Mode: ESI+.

MsmsSpectrum(spectrum="S1", precursor_charge="1+", precursor_mz=265.1660, msms=[(57.034, 1, "C3H5O+"), (70.065, 8, "C4H8N+"), (72.081, 3, "C4H10N+"), (84.081, 2, "C5H10N+"), (91.891, 2), (108.081, 2, "C7H10N+"), (113.964, 8), (116.071, 5, "C5H10NO2+"), (125.939, 1), (125.945, 2), (136.076, 3, "C8H10NO+"), (149.898, 2), (150.103, 25, "C8H12N3+"), (151.106, 2), (196.098, 2), (202.134, 14, "C12H16N3+ loss of CH5NO2"), (204.150, 4, "C12H18N3+ loss of CH3NO2"), (218.984, 2), (220.144, 37, "C12H18N3O+ loss of CH3NO"), (221.148, 4), (225.027, 2), (230.129, 3, "C13H16N3O+ loss of H2O + NH3"), (231.132, 2), (232.942, 2), (247.108, 2), (247.155, 19, "C13H19N4O+ loss of H2O"), (248.139, 3, "C13H18N3O2+ loss of NH3"), (265.166, 100, "C13H21N4O2+ precursor")])
Interpretation: Likely formula C13H20N4O2 ([M+H]+, ion C13H21N4O2+). Elutes at 85 s.

MsmsSpectrum(spectrum="S2", precursor_charge="1+", precursor_mz=269.0768, msms=[(56.050, 9, "C3H6N+"), (72.084, 4), (80.050, 27, "C5H6N+"), (84.960, 4), (86.097, 5), (90.055, 6, "C3H8NO2+"), (122.024, 10, "C6H4NO2+"), (126.055, 5, "C6H8NO2+"), (149.071, 5, "C8H9N2O+"), (151.087, 45, "C8H11N2O+"), (152.034, 100, "C7H6NO3+"), (153.038, 7), (160.063, 4), (163.903, 4), (177.066, 89, "C9H9N2O2+ loss of C2H4O4"), (180.029, 47, "C8H6NO4+ loss of C3H7NO2"), (181.033, 5), (197.092, 40, "C9H13N2O3+ loss of C2O3"), (198.096, 7), (205.061, 44, "C10H9N2O3+ loss of CH2O2 + H2O"), (223.071, 10, "C10H11N2O4+ loss of CH2O2"), (251.067, 13, "C11H11N2O5+ loss of H2O"), (265.767, 5), (269.077, 6, "C11H13N2O6+ precursor")])
Interpretation: Likely formula C11H12N2O6 ([M+H]+, ion C11H13N2O6+). Class: Carboxylic acids and derivatives. Elutes at 85 s.

MsmsSpectrum(spectrum="S3", precursor_charge="1+", precursor_mz=361.1968, msms=[(70.065, 8, "C4H8N+"), (72.081, 6, "C4H10N+"), (86.096, 69, "C5H12N+"), (87.100, 5), (88.040, 8, "C3H6NO2+"), (116.071, 14, "C5H10NO2+"), (132.102, 10, "C6H14NO2+"), (158.045, 8, "C6H8NO4+"), (164.107, 14, "C10H14NO+"), (182.118, 9, "C10H16NO2+"), (185.056, 15, "C7H9N2O4+"), (199.181, 11, "C11H23N2O+"), (200.128, 100, "C10H18NO3+"), (201.124, 6, "C9H17N2O3+"), (201.132, 13), (203.067, 5, "C7H11N2O5+"), (210.113, 5, "C11H16NO3+"), (218.139, 16, "C10H20NO4+"), (229.155, 9, "C11H21N2O3+"), (231.062, 9, "C8H11N2O6+"), (247.129, 8, "C10H19N2O5+"), (307.165, 51, "C16H23N2O4+ loss of 3 H2O"), (308.169, 6), (309.181, 17), (325.176, 32, "C16H25N2O5+ loss of 2 H2O"), (326.180, 9), (343.187, 20, "C16H27N2O6+ loss of H2O"), (361.198, 8, "C16H29N2O7+ precursor")])
Interpretation: Likely formula C16H28N2O7 ([M+H]+, ion C16H29N2O7+). Elutes at 85 s.

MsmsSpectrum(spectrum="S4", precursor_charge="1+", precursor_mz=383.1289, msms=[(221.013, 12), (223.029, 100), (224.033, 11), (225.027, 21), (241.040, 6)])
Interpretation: Not annotated. Elutes at 87 s.

MsmsSpectrum(spectrum="S5", precursor_charge="1+", precursor_mz=197.0921, msms=[(72.081, 7, "C4H10N+"), (73.029, 7, "C3H5O2+"), (84.081, 12, "C5H10N+"), (96.081, 6, "C6H10N+"), (98.060, 13, "C5H8NO+ loss of C4H5NO2"), (106.992, 20), (125.003, 12), (125.071, 17, "C6H9N2O+ loss of C3H4O2"), (126.956, 7), (134.097, 33), (136.076, 20, "C8H10NO+ loss of CH3NO2"), (138.055, 18, "C7H8NO2+ loss of C2H5NO"), (151.075, 7), (151.086, 32, "C8H11N2O+ loss of CH2O2"), (152.058, 7), (152.070, 10, "C8H10NO2+ loss of CH3NO"), (152.107, 7), (155.974, 11), (156.974, 10), (158.003, 23), (167.082, 100, "C8H11N2O2+ loss of CH2O"), (168.085, 8), (174.977, 6), (174.985, 19), (175.997, 10), (179.082, 18, "C9H11N2O2+ loss of H2O"), (180.065, 7, "C9H10NO3+ loss of NH3"), (197.093, 32, "C9H13N2O3+ precursor")])
Interpretation: Likely formula C9H12N2O3 ([M+H]+, ion C9H13N2O3+). Elutes at 89 s.

MsmsSpectrum(spectrum="S6", precursor_charge="1+", precursor_mz=257.1857, msms=[(61.078, 1), (70.065, 3, "C4H8N+"), (72.081, 2, "C4H10N+"), (84.081, 3, "C5H10N+"), (84.960, 2), (86.096, 3, "C5H12N+"), (89.060, 2), (113.963, 1), (129.102, 2, "C6H13N2O+"), (143.118, 2, "C7H15N2O+"), (211.180, 16, "C12H23N2O+ loss of CH2O2"), (212.038, 3), (212.184, 3), (216.951, 3), (234.961, 1), (239.149, 2), (257.186, 100, "C13H25N2O3+ precursor")])
Interpretation: Composition C13H25N2O3+; not identified further. Elutes at 89 s.

MsmsSpectrum(spectrum="S7", precursor_charge="1+", precursor_mz=489.2556, msms=[(59.886, 4), (72.081, 100, "C4H10N+"), (86.096, 25, "C5H12N+"), (93.111, 6), (94.965, 5), (102.055, 10, "C4H8NO2+"), (114.929, 5), (129.102, 6, "C6H13N2O+"), (130.050, 10, "C5H8NO3+"), (148.060, 49, "C5H10NO4+"), (152.913, 5), (197.129, 15, "C10H17N2O2+"), (215.139, 60, "C10H19N2O3+"), (216.142, 7), (243.134, 20, "C11H19N2O4+"), (247.129, 41, "C10H19N2O5+"), (248.131, 7), (291.964, 6), (298.777, 6), (300.213, 7), (313.205, 5), (335.660, 5), (376.109, 6), (404.402, 5), (435.969, 6), (452.805, 7), (469.556, 6), (470.096, 6)])
Interpretation: Likely formula C21H36N4O9 ([M+H]+, ion C21H37N4O9+). Elutes at 90 s.
Structure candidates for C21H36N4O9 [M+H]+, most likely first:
- CC(C)CC(NC(=O)C(N)CCC(=O)O)C(=O)NC(C(=O)NC(CCC(=O)O)C(=O)O)C(C)C (in silico), p=0.06
- CCC(C)C(NC(=O)C(N)CCC(=O)O)C(=O)NC(C(=O)NC(CCC(=O)O)C(=O)O)C(C)C (in silico), p=0.04
- something else, p=0.90

MsmsSpectrum(spectrum="S8", precursor_charge="1+", precursor_mz=277.1546, msms=[(87.044, 3), (132.044, 11, "C8H6NO+"), (146.060, 12, "C9H8NO+"), (190.086, 39, "C11H12NO2+ loss of C4H9NO"), (191.090, 4), (218.081, 100, "C12H12NO3+ loss of C3H9N"), (219.084, 12), (277.154, 64, "C15H21N2O3+ precursor")])
Interpretation: Likely formula C15H21N2O3 ([M]+, ion C15H21N2O3+). Elutes at 92 s.
Structure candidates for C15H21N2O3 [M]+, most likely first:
- C[N+](C)(C)CCOC(=O)CC1C(=O)Nc2ccccc21 (in silico), p=0.13
- something else, p=0.87

MsmsSpectrum(spectrum="S9", precursor_charge="1+", precursor_mz=331.2226, msms=[(52.015, 3), (66.890, 4), (70.065, 13, "C4H8N+"), (84.081, 100, "C5H10N+"), (86.097, 13, "C5H12N+"), (91.892, 7), (94.877, 4), (105.085, 4), (113.897, 4), (130.086, 85, "C6H12NO2+"), (131.090, 7), (162.157, 4), (184.043, 14), (268.191, 19, "C15H26NO3+ loss of CH5NO2"), (299.815, 4), (308.901, 5), (331.223, 67, "C16H31N2O5+ precursor")])
Interpretation: Likely formula C16H30N2O5 ([M+H]+, ion C16H31N2O5+). Elutes at 93 s.
Structure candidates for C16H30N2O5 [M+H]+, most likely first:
- NC(CCCCNC(=O)CCCCCCCCC(=O)O)C(=O)O (in silico), p=0.12
- NCCCCC(NC(=O)CCCCCCCCC(=O)O)C(=O)O (in silico), p=0.07
- something else, p=0.81

MsmsSpectrum(spectrum="S10", precursor_charge="1+", precursor_mz=288.0866, msms=[(70.065, 6, "C4H8N+"), (72.081, 5), (79.054, 4, "C6H7+"), (84.044, 5, "C4H6NO+"), (84.960, 4), (85.065, 5, "C5H9O+"), (86.096, 4), (90.977, 41), (103.054, 59, "C8H7+"), (104.058, 6), (107.049, 20, "C7H7O+"), (116.877, 4), (117.995, 3), (131.049, 69, "C9H7O+"), (132.053, 6), (140.035, 100, "C6H6NO3+"), (141.038, 9), (149.060, 18, "C9H9O2+"), (174.130, 4), (201.105, 4), (208.883, 6), (220.935, 10), (244.741, 4), (248.900, 6), (253.767, 4), (264.872, 5), (288.086, 14, "C15H14NO5+ precursor")])
Interpretation: Likely formula C15H13NO5 ([M+H]+, ion C15H14NO5+). Elutes at 93 s.
Structure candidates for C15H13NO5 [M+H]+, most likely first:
- O=C(OC(Cc1ccccc1)C(=O)O)c1cccnc1O (in silico), p=0.17
- O=C(O)c1ccc(=O)n(C(Cc2ccccc2)C(=O)O)c1, p=0.10
- something else, p=0.73

MsmsSpectrum(spectrum="S11", precursor_charge="1+", precursor_mz=431.2500, msms=[(64.002, 5), (70.065, 64, "C4H8N+"), (72.081, 6, "C4H10N+"), (84.045, 5, "C4H6NO+"), (86.097, 64, "C5H12N+"), (89.881, 5), (90.977, 7), (101.071, 8, "C4H9N2O+"), (113.092, 6), (115.847, 4), (129.102, 7, "C6H13N2O+"), (159.113, 12, "C7H15N2O2+"), (187.145, 18, "C9H19N2O2+"), (199.109, 7, "C9H15N2O3+"), (201.124, 8, "C9H17N2O3+"), (215.139, 6, "C10H19N2O3+"), (217.118, 100, "C9H17N2O4+"), (218.122, 13), (278.119, 5)])
Interpretation: Likely formula C19H34N4O7 ([M+H]+, ion C19H35N4O7+). Class: Polypeptides. Elutes at 99 s.
Structure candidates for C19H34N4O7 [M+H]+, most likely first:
- CCC(C)C(N)C(=O)NC(C(=O)N1CCCC1C(=O)NC(C(=O)O)C(C)O)C(C)O (in silico), p=0.20
- something else, p=0.80

MsmsSpectrum(spectrum="S12", precursor_charge="1+", precursor_mz=323.1598, msms=[(58.998, 5), (70.065, 9, "C4H8N+"), (93.896, 6), (98.959, 6), (105.008, 7), (131.161, 6), (132.066, 18, "C5H10NO3+"), (144.081, 100, "C10H10N+"), (145.029, 8, "C9H5O2+"), (145.084, 8), (156.081, 12, "C11H10N+"), (177.055, 66, "C10H9O3+"), (178.059, 9), (185.107, 19, "C12H13N2+"), (186.092, 25, "C12H12NO+"), (186.111, 8), (214.208, 7), (223.108, 6, "C11H15N2O3+"), (258.113, 13, "C15H16NO3+ loss of CH7NO2"), (259.064, 6), (276.123, 17, "C15H18NO4+ loss of CH5NO"), (288.123, 8, "C16H18NO4+ loss of H2O + NH3"), (305.149, 14, "C16H21N2O4+ loss of H2O"), (306.133, 25, "C16H20NO5+ loss of NH3"), (323.160, 28, "C16H23N2O5+ precursor")])
Interpretation: Likely formula C16H22N2O5 ([M+H]+, ion C16H23N2O5+). Elutes at 103 s.
Structure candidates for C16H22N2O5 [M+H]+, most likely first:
- NCCc1cn(C2OC(CO)C(O)C(O)C2O)c2ccccc12, p=0.09
- OCC1OC(NCCc2c[nH]c3ccccc23)C(O)C(O)C1O (in silico), p=0.03
- O=CC(NCCc1c[nH]c2ccccc12)C(O)C(O)C(O)CO (in silico), p=0.03
- something else, p=0.85

MsmsSpectrum(spectrum="S13", precursor_charge="1+", precursor_mz=309.1922, msms=[(72.081, 17, "C4H10N+"), (73.874, 3), (84.081, 9, "C5H10N+"), (86.097, 7, "C5H12N+"), (91.891, 6), (96.103, 3), (114.103, 30, "C5H12N3+"), (115.087, 20, "C5H11N2O+"), (127.112, 3, "C8H15O+"), (137.060, 27, "C8H9O2+"), (156.113, 4, "C7H14N3O+"), (163.913, 4), (179.070, 7, "C10H11O3+"), (179.155, 16, "C11H19N2+"), (180.157, 3), (249.160, 13, "C14H21N2O2+ loss of CH4N2O"), (250.143, 36, "C14H20NO3+ loss of CH5N3"), (263.212, 20), (264.215, 7), (267.169, 4, "C14H23N2O3+ loss of CH2N2"), (292.165, 27, "C15H22N3O3+ loss of NH3"), (296.125, 8), (309.192, 100, "C15H25N4O3+ precursor")])
Interpretation: Likely formula C15H24N4O3 ([M+H]+, ion C15H25N4O3+). Elutes at 106 s.
Structure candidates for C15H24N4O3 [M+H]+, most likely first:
- COc1cc(CCC(=O)NCCCCNC(=N)N)ccc1O (in silico), p=0.13
- COc1ccc(CCC(=O)NCCCCNC(=N)N)cc1O (in silico), p=0.07
- something else, p=0.80

MsmsSpectrum(spectrum="S14", precursor_charge="1+", precursor_mz=343.1500, msms=[(70.065, 28, "C4H8N+"), (72.081, 8, "C4H10N+"), (81.034, 4, "C5H5O+"), (84.081, 8, "C5H10N+"), (85.029, 8, "C4H5O2+"), (86.097, 14, "C5H12N+"), (87.044, 4), (89.060, 17, "C4H9O2+"), (96.044, 5, "C5H6NO+"), (108.044, 4, "C6H6NO+"), (116.071, 15, "C5H10NO2+"), (120.081, 5, "C8H10N+"), (122.096, 21, "C8H12N+"), (133.086, 21, "C6H13O3+"), (141.004, 5, "C2H5O7+"), (150.091, 24, "C9H12NO+"), (152.034, 9, "C7H6NO3+"), (197.019, 9, "C7H5N2O5+"), (200.139, 5), (217.133, 9, "C13H17N2O+"), (229.154, 11, "C11H21N2O3+"), (245.128, 8, "C14H17N2O2+ loss of CH6O5"), (289.118, 100, "C15H17N2O4+ loss of 3 H2O"), (290.122, 21), (307.129, 10, "C15H19N2O5+ loss of 2 H2O"), (325.139, 27, "C15H21N2O6+ loss of H2O"), (327.200, 6), (343.149, 13, "C15H23N2O7+ precursor")])
Interpretation: Ion formula probably C15H23N2O7+. Another ion of the same compound would help confirm this. Elutes at 112 s.

MsmsSpectrum(spectrum="S15", precursor_charge="1+", precursor_mz=415.2185, msms=[(63.964, 3), (70.065, 87, "C4H8N+"), (72.081, 11, "C4H10N+"), (84.045, 7, "C4H6NO+"), (84.081, 5, "C5H10N+"), (86.096, 23, "C5H12N+"), (86.114, 3), (91.891, 7), (111.044, 3), (129.102, 4, "C6H13N2O+"), (141.066, 7, "C6H9N2O2+"), (171.149, 8, "C9H19N2O+"), (191.975, 3), (199.145, 4), (229.155, 100, "C11H21N2O3+"), (230.158, 11), (240.951, 3), (275.710, 3), (291.093, 3), (298.091, 4), (415.219, 3, "C18H31N4O7+ precursor")])
Interpretation: Likely formula C18H30N4O7 ([M+H]+, ion C18H31N4O7+). Elutes at 113 s.

MsmsSpectrum(spectrum="S16", precursor_charge="1+", precursor_mz=263.1424, msms=[(56.050, 46, "C3H6N+"), (61.011, 9, "C2H5S+"), (74.060, 4), (85.040, 4), (86.097, 6, "C5H12N+"), (104.053, 100, "C4H10NS+"), (105.056, 5), (130.065, 3), (132.081, 6, "C9H10N+"), (132.102, 7, "C6H14NO2+"), (146.060, 3), (188.071, 16), (189.074, 6), (205.097, 4), (215.139, 7, "C10H19N2O3+ loss of CH4S"), (216.113, 3), (223.045, 7), (240.026, 4), (246.061, 4), (263.142, 7, "C11H23N2O3S+ precursor")])
Interpretation: Composition C11H23N2O3S+; not identified further. Elutes at 116 s.

MsmsSpectrum(spectrum="S17", precursor_charge="1+", precursor_mz=501.2456, msms=[(52.031, 5), (59.006, 5), (59.918, 5), (70.065, 57, "C4H8N+"), (84.081, 10, "C5H10N+"), (86.096, 10, "C5H12N+"), (110.071, 99, "C5H8N3+"), (111.075, 7), (129.103, 9, "C6H13N2O+"), (136.920, 6), (149.071, 7, "C8H9N2O+"), (166.098, 49, "C8H12N3O+"), (167.093, 7, "C7H11N4O+"), (170.938, 6), (173.194, 6), (181.098, 7, "C9H13N2O2+"), (193.109, 13, "C9H13N4O+"), (194.093, 13, "C9H12N3O2+"), (195.088, 28, "C8H11N4O2+"), (211.120, 18, "C9H15N4O2+"), (239.114, 100, "C10H15N4O3+"), (240.118, 11), (263.139, 27, "C14H19N2O3+"), (477.418, 7)])
Interpretation: Likely formula C24H32N6O6 ([M+H]+, ion C24H33N6O6+). Elutes at 119 s.
Structure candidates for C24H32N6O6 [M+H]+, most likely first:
- CC(O)C(NC(=O)C(N)Cc1cnc[nH]1)C(=O)N1CCCC1C(=O)NC(Cc1ccccc1)C(=O)O (in silico), p=0.21
- something else, p=0.79

MsmsSpectrum(spectrum="S18", precursor_charge="1+", precursor_mz=333.1559, msms=[(70.065, 6, "C4H8N+"), (72.081, 23, "C4H10N+"), (74.060, 5, "C3H8NO+"), (83.061, 10, "C4H7N2+"), (84.044, 6, "C4H6NO+"), (84.081, 5, "C5H10N+"), (86.097, 30, "C5H12N+"), (101.071, 8, "C4H9N2O+"), (123.044, 4, "C7H7O2+"), (129.102, 100, "C6H13N2O+"), (130.065, 8, "C9H8N+"), (130.087, 4, "C6H12NO2+"), (130.105, 5), (132.102, 30, "C6H14NO2+"), (137.060, 7, "C8H9O2+"), (143.118, 6, "C7H15N2O+"), (155.118, 4, "C8H15N2O+"), (157.097, 49, "C7H13N2O2+"), (167.071, 8, "C9H11O3+"), (173.129, 57, "C8H17N2O2+"), (174.132, 8), (188.071, 9, "C11H10NO2+"), (201.124, 12, "C9H17N2O3+"), (205.097, 4, "C11H13N2O2+"), (222.113, 4, "C12H16NO3+"), (289.117, 5), (315.146, 20, "C16H19N4O3+ loss of H2O"), (317.112, 5)])
Interpretation: Likely formula C16H20N4O4 ([M+H]+, ion C16H21N4O4+). Elutes at 120 s.
Structure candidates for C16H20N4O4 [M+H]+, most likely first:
- Glutaminyl-tryptophan, NC(=O)CCC(N)C(=O)NC(Cc1c[nH]c2ccccc12)C(=O)O, p=0.49
- something else, p=0.51

MsmsSpectrum(spectrum="S19", precursor_charge="1+", precursor_mz=470.3083, msms=[(70.065, 44, "C4H8N+"), (72.081, 61, "C4H10N+"), (86.096, 13, "C5H12N+"), (110.071, 8, "C5H8N3+"), (113.071, 11, "C5H9N2O+"), (116.071, 24, "C5H10NO2+"), (136.076, 22, "C8H10NO+"), (176.057, 9, "C7H6N5O+"), (185.104, 8, "C7H13N4O2+"), (187.108, 14, "C8H15N2O3+"), (194.129, 7, "C10H16N3O+"), (195.161, 7, "C10H19N4+"), (197.129, 9, "C10H17N2O2+"), (211.156, 14, "C10H19N4O+"), (215.139, 13, "C10H19N2O3+"), (229.154, 9, "C11H21N2O3+"), (239.150, 100, "C11H19N4O2+"), (240.153, 12), (256.177, 40, "C11H22N5O2+"), (274.187, 7, "C11H24N5O3+"), (295.094, 29), (313.224, 7, "C15H29N4O3+"), (338.217, 7), (341.098, 7), (355.245, 8, "C16H31N6O3+"), (373.258, 8), (384.918, 7), (470.308, 97, "C21H40N7O5+ precursor")])
Interpretation: Likely formula C21H39N7O5 ([M+H]+, ion C21H40N7O5+). Class: Polypeptides. Elutes at 120 s.
Structure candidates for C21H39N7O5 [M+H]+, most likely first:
- CC(C)C(N)C(=O)NC(CCCNC(=N)N)C(=O)NC(C(=O)N1CCCC1C(=O)O)C(C)C (in silico), p=0.15
- something else, p=0.85

MsmsSpectrum(spectrum="S20", precursor_charge="1+", precursor_mz=265.1545, msms=[(72.081, 8, "C4H10N+"), (89.107, 5, "C4H13N2+"), (145.029, 18, "C9H5O2+"), (177.055, 100, "C10H9O3+ feruloyl acylium"), (178.058, 10), (248.128, 8, "C14H18NO3+ loss of NH3"), (265.154, 15, "C14H21N2O3+ precursor")])
Interpretation: Putatively Feruloylputrescine (C14H20N2O3, [M+H]+): COc1cc(C=CC(=O)NCCCCN)ccc1O. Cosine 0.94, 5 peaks. Elutes at 122 s.

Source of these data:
Organism or sample type: Homo sapiens
Acquired on: Q Exactive
Preparation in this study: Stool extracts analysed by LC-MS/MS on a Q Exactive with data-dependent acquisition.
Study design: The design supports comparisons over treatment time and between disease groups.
Material: feces
Clinical group: Crohn's disease
Time: week 3
Data set: Untargeted Metabolomics Samples UCSD
Accession: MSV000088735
